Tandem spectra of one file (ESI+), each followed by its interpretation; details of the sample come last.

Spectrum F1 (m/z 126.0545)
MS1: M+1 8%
LARGE (> 10 %): m/z 126.054 [C6H8NO2+ (precursor)]
SMALL (≤ 10 %): m/z 53.038 [C4H5+ loss of C2H3NO2]	71.012 [C3H3O2+ loss of C3H5N]	80.049 [C5H6N+ loss of CH2O2]	56.049 [C3H6N+ loss of C3H2O2]	108.044 [C6H6NO+ loss of H2O]	54.034 [C3H4N+ loss of C3H4O2]	70.065 [C4H8N+ loss of C2O2]	81.033 [C5H5O+ loss of CH3NO]	55.054 [C4H7+ loss of C2HNO2]	109.028 [C6H5O2+ loss of NH3]	68.997 [C3HO2+ loss of C3H7N]	57.033 [C3H5O+ loss of C3H3NO]	98.060 [C5H8NO+ loss of CO]
Call: Ion C6H8NO2+, likely [M+H]+ of C6H7NO2; structure open. tR 110 s. Collision energy 35.
Possible structures for C6H7NO2 [M+H]+ (probability): 2-methyl-4H-1,4-oxazepin-5-one, CC1=CNC(=O)C=CO1 0.06; Cc1occc(=O)c1N (in silico) 0.04; Cc1c(N)occc1=O (in silico) 0.03; other 0.87

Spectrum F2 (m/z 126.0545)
LARGE (> 10 %): m/z 126.054 [C6H8NO2+ (precursor)]
SMALL (≤ 10 %): m/z 53.038 [C4H5+ loss of C2H3NO2]	71.012 [C3H3O2+ loss of C3H5N]	81.033 [C5H5O+ loss of CH3NO]	56.049 [C3H6N+ loss of C3H2O2]	80.049 [C5H6N+ loss of CH2O2]	108.044 [C6H6NO+ loss of H2O]	109.028 [C6H5O2+ loss of NH3]	54.034 [C3H4N+ loss of C3H4O2]	70.065 [C4H8N+ loss of C2O2]	55.054 [C4H7+ loss of C2HNO2]	98.059 [C5H8NO+ loss of CO]	57.033 [C3H5O+ loss of C3H3NO]	68.997 [C3HO2+ loss of C3H7N]
Call: Ion C6H8NO2+, likely [M+H]+ of C6H7NO2; structure open. tR 107 s. Collision energy 35.
Possible structures for C6H7NO2 [M+H]+ (probability): 2-methyl-4H-1,4-oxazepin-5-one, CC1=CNC(=O)C=CO1 0.06; Cc1occc(=O)c1N (in silico) 0.04; Cc1c(N)occc1=O (in silico) 0.03; other 0.87

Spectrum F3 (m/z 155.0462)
LARGE (> 10 %): m/z 98.984 [H4O4P+ loss of C4H8]
SMALL (≤ 10 %): m/z 138.963	56.944	144.070	94.111
Call: Ion C4H12O4P+, likely [M+H]+ of C4H11O4P; structure open. tR 107 s. Collision energy 35.
Possible structures for C4H11O4P [M+H]+ (probability): Diethyl hydrogen phosphate, CCOP(=O)(O)OCC 0.37; butyl dihydrogen phosphate, CCCCOP(=O)(O)O 0.05; butan-2-yl dihydrogen phosphate, CCC(C)OP(=O)(O)O 0.04; other 0.54

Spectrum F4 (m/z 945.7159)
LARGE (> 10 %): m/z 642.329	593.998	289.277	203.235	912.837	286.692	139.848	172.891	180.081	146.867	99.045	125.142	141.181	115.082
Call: No annotation. tR 111 s. Collision energy 35.

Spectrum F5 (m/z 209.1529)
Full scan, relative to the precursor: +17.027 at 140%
LARGE (> 10 %): m/z 81.069 [C6H9+]	95.085 [C7H11+]	67.054 [C5H7+]	107.085 [C8H11+]	79.054 [C6H7+]	93.070 [C7H9+]	173.132 [C13H17+ loss of 2 H2O]	91.054 [C7H7+]	59.918	142.907	131.085 [C10H11+ loss of C3H10O2]	209.152 [C13H21O2+ (precursor)]	94.873	107.953
Call: The ion is C13H21O2+. tR 103 s. Collision energy 35.

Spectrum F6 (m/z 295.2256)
LARGE (> 10 %): m/z 81.069 [C6H9+]	95.085 [C7H11+]	107.085 [C8H11+]	111.080 [C7H11O+]	93.069 [C7H9+]	67.054 [C5H7+]	133.101 [C10H13+]	69.069 [C5H9+]	121.100 [C9H13+]	66.949	137.059 [C8H9O2+]	79.054 [C6H7+]	97.064 [C6H9O+]	277.215 [C18H29O2+ loss of H2O]
Call: The ion is C18H31O3+. tR 112 s. Collision energy 35.

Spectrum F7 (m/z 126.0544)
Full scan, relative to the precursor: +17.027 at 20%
LARGE (> 10 %): m/z 126.054 [C6H8NO2+ (precursor)]
SMALL (≤ 10 %): m/z 53.038 [C4H5+ loss of C2H3NO2]	71.012 [C3H3O2+ loss of C3H5N]	81.033 [C5H5O+ loss of CH3NO]	56.049 [C3H6N+ loss of C3H2O2]	108.044 [C6H6NO+ loss of H2O]	80.049 [C5H6N+ loss of CH2O2]	70.065 [C4H8N+ loss of C2O2]	54.034 [C3H4N+ loss of C3H4O2]	57.033 [C3H5O+ loss of C3H3NO]	98.060 [C5H8NO+ loss of CO]	55.054 [C4H7+ loss of C2HNO2]	109.028 [C6H5O2+ loss of NH3]	84.959
Call: Ion C6H8NO2+, likely [M+H]+ of C6H7NO2; structure open. tR 113 s. Collision energy 35.
Possible structures for C6H7NO2 [M+H]+ (probability): 2-methyl-4H-1,4-oxazepin-5-one, CC1=CNC(=O)C=CO1 0.06; Cc1occc(=O)c1N (in silico) 0.04; Cc1c(N)occc1=O (in silico) 0.03; other 0.87

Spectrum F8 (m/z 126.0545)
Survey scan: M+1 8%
LARGE (> 10 %): m/z 126.054 [C6H8NO2+ (precursor)]	53.038 [C4H5+ loss of C2H3NO2]
SMALL (≤ 10 %): m/z 71.012 [C3H3O2+ loss of C3H5N]	81.033 [C5H5O+ loss of CH3NO]	80.049 [C5H6N+ loss of CH2O2]	56.049 [C3H6N+ loss of C3H2O2]	108.044 [C6H6NO+ loss of H2O]	70.065 [C4H8N+ loss of C2O2]	54.034 [C3H4N+ loss of C3H4O2]	109.028 [C6H5O2+ loss of NH3]	98.060 [C5H8NO+ loss of CO]	55.054 [C4H7+ loss of C2HNO2]	68.997 [C3HO2+ loss of C3H7N]	57.033 [C3H5O+ loss of C3H3NO]
Call: Ion C6H8NO2+, likely [M+H]+ of C6H7NO2; structure open. tR 103 s. Collision energy 35.
Possible structures for C6H7NO2 [M+H]+ (probability): 2-methyl-4H-1,4-oxazepin-5-one, CC1=CNC(=O)C=CO1 0.06; Cc1occc(=O)c1N (in silico) 0.04; Cc1c(N)occc1=O (in silico) 0.03; other 0.87

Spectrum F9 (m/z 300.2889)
LARGE (> 10 %): m/z 62.060 [C2H8NO+]	283.262 [C18H35O2+ loss of NH3]	89.059	300.289 [C18H38NO2+ (precursor)]	57.070 [C4H9+]
SMALL (≤ 10 %): m/z 81.069 [C6H9+]	71.085 [C5H11+]	133.085	283.174	282.278 [C18H36NO+ loss of H2O]	266.702	97.101 [C7H13+]	171.958	239.006
Call: Lipid: NAE 16:0 (C18H37NO2, [M+H]+). The spectrum gives chain length, not branching or attachment site. tR 110 s. Collision energy 35.

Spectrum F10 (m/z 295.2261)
LARGE (> 10 %): m/z 81.069 [C6H9+]	109.101 [C8H13+]	105.069 [C8H9+]	119.085 [C9H11+]	277.214 [C18H29O2+ loss of H2O]	95.085 [C7H11+]	69.069 [C5H9+]	93.069 [C7H9+]	57.070 [C4H9+]	121.101 [C9H13+]	83.049 [C5H7O+]	219.075	123.080 [C8H11O+]	255.102
Call: The ion is C18H31O3+. Class: Fatty Acyls. tR 108 s. Collision energy 35.

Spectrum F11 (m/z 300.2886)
LARGE (> 10 %): m/z 62.060 [C2H8NO+]	89.059	133.085	300.289 [C18H38NO2+ (precursor)]	263.838	69.882	283.175	80.888	296.903	283.262 [C18H35O2+ loss of NH3]	80.029	162.870	78.052	186.085
Call: Level 3: NAE 16:0 | C18H37NO2 | [M+H]+. tR 113 s. Collision energy 35.

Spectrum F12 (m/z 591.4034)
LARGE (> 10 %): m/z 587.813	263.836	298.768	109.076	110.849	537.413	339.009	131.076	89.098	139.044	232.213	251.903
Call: Not annotated. tR 103 s. Collision energy 35.

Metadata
Organism or sample type: Homo sapiens
Acquired on: Obitrap ID-X Tribrid
Sample metadata: time: 219 days post-mortem; method: HILIC, positive ESI, metabolomics; material: tibial bone; clinical group: deceased body donor; decomposition stage: Skeletonised
Study: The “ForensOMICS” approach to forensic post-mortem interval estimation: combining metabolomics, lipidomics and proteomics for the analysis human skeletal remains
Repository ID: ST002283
